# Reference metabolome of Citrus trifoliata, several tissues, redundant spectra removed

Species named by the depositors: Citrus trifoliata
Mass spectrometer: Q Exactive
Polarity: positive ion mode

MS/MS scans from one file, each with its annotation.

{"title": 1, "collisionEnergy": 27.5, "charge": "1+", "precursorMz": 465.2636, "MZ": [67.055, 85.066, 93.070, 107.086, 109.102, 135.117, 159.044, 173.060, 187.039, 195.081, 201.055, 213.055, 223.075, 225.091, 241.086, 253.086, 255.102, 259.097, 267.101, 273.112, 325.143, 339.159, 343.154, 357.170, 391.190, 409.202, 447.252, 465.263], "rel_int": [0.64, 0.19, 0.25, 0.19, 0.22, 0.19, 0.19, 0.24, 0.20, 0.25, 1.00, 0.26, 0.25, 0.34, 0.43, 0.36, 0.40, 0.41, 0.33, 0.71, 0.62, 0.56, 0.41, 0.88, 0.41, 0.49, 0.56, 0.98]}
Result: Ion formula probably C29H37O5+. Confidence 0.63.
Annotated peaks: 465.263 precursor; 409.202 C25H29O5+ loss of C4H8; 357.170 C21H25O5+ loss of C8H12; 343.154 C20H23O5+ loss of C9H14; 339.159 C21H23O4+ loss of C8H14O; 325.143 C20H21O4+ loss of C9H16O; 273.112 C16H17O4+ loss of C13H20O; 267.101 C17H15O3+ loss of C12H22O2; 259.097 C15H15O4+; 255.102 C16H15O3+; 253.086 C16H13O3+; 241.086 C15H13O3+; 225.091 C15H13O2+; 223.075 C15H11O2+; 213.055 C13H9O3+; 201.055 C12H9O3+; 195.081 C14H11O+; 187.039 C11H7O3+; 173.060 C11H9O2+; 159.044 C10H7O2+; 135.117 C10H15+; 109.102 C8H13+; 107.086 C8H11+; 93.070 C7H9+; 85.066 C5H9O+; 67.055 C5H7+

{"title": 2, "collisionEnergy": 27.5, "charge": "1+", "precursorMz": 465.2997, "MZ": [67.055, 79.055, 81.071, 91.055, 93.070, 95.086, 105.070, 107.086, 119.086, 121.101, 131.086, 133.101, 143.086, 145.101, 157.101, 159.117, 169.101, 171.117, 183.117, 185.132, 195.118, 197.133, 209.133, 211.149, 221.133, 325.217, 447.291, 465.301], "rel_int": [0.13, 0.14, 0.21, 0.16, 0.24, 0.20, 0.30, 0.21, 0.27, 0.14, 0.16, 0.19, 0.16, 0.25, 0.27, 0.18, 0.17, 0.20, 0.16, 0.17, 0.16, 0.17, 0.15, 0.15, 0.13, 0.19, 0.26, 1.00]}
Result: Ion formula C30H41O4+; adduct and structure open. Confidence 1.00.
Annotated peaks: 465.301 precursor; 447.291 C30H39O3+ loss of H2O; 325.217 C22H29O2+ loss of C8H12O2; 221.133 C17H17+; 211.149 C16H19+; 209.133 C16H17+; 197.133 C15H17+; 195.118 C15H15+; 185.132 C14H17+; 183.117 C14H15+; 171.117 C13H15+; 169.101 C13H13+; 159.117 C12H15+; 157.101 C12H13+; 145.101 C11H13+; 143.086 C11H11+; 133.101 C10H13+; 131.086 C10H11+; 121.101 C9H13+; 119.086 C9H11+; 107.086 C8H11+; 105.070 C8H9+; 95.086 C7H11+; 93.070 C7H9+; 91.055 C7H7+; 81.071 C6H9+; 79.055 C6H7+; 67.055 C5H7+

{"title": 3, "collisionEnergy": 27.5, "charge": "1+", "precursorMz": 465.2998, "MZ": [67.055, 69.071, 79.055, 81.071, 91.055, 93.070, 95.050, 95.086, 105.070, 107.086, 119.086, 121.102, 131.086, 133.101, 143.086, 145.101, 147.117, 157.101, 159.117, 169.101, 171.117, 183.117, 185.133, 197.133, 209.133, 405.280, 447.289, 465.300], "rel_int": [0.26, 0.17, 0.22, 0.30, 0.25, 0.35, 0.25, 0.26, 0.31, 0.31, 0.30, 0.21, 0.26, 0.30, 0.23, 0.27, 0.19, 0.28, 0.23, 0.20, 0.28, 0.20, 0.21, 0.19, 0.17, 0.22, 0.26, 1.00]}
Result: Ion formula C30H41O4+; adduct and structure open. Confidence 1.00.
Annotated peaks: 465.300 precursor; 447.289 C30H39O3+ loss of H2O; 405.280 C28H37O2+ loss of C2H4O2; 209.133 C16H17+; 197.133 C15H17+; 185.133 C14H17+; 183.117 C14H15+; 171.117 C13H15+; 169.101 C13H13+; 159.117 C12H15+; 157.101 C12H13+; 147.117 C11H15+; 145.101 C11H13+; 143.086 C11H11+; 133.101 C10H13+; 131.086 C10H11+; 121.102 C9H13+; 119.086 C9H11+; 107.086 C8H11+; 105.070 C8H9+; 95.086 C7H11+; 95.050 C6H7O+; 93.070 C7H9+; 91.055 C7H7+; 81.071 C6H9+; 79.055 C6H7+; 69.071 C5H9+; 67.055 C5H7+

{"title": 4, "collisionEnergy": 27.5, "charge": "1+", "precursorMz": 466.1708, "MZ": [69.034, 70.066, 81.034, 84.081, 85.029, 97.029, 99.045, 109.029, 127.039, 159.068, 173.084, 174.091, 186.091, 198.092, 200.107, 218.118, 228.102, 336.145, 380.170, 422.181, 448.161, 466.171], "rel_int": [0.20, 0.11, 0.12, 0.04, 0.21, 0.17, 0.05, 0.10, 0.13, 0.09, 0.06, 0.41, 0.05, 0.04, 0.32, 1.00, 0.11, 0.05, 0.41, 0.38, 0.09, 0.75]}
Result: Ion C22H28NO10+, likely [M+H]+ of C22H27NO10; structure open. Confidence 0.78.
Annotated peaks: 466.171 precursor; 448.161 C22H26NO9+ loss of H2O; 422.181 C21H28NO8+ loss of CO2; 380.170 C19H26NO7+ loss of C3H2O3; 336.145 C17H22NO6+ loss of C5H6O4; 228.102 C14H14NO2+; 218.118 C13H16NO2+; 200.107 C13H14NO+; 198.092 C13H12NO+; 186.091 C12H12NO+; 174.091 C11H12NO+; 127.039 C6H7O3+; 109.029 C6H5O2+; 99.045 C5H7O2+; 97.029 C5H5O2+; 85.029 C4H5O2+; 84.081 C5H10N+; 81.034 C5H5O+; 70.066 C4H8N+; 69.034 C4H5O+

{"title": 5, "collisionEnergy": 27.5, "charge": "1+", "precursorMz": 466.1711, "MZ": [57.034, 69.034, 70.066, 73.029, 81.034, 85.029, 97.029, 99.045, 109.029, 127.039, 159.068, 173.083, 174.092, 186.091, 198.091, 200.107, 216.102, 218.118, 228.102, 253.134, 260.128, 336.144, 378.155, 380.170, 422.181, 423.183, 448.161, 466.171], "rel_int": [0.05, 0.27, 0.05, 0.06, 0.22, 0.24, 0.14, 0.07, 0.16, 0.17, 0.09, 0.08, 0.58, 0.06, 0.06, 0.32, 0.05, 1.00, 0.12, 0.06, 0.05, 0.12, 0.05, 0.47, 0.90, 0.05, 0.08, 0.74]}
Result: Ion C22H28NO10+, likely [M+H]+ of C22H27NO10; structure open. Confidence 0.78.
Annotated peaks: 466.171 precursor; 448.161 C22H26NO9+ loss of H2O; 422.181 C21H28NO8+ loss of CO2; 380.170 C19H26NO7+ loss of C3H2O3; 378.155 C19H24NO7+ loss of C3H4O3; 336.144 C17H22NO6+ loss of C5H6O4; 260.128 C15H18NO3+; 228.102 C14H14NO2+; 218.118 C13H16NO2+; 216.102 C13H14NO2+; 200.107 C13H14NO+; 198.091 C13H12NO+; 186.091 C12H12NO+; 174.092 C11H12NO+; 127.039 C6H7O3+; 109.029 C6H5O2+; 99.045 C5H7O2+; 97.029 C5H5O2+; 85.029 C4H5O2+; 81.034 C5H5O+; 73.029 C3H5O2+; 70.066 C4H8N+; 69.034 C4H5O+; 57.034 C3H5O+
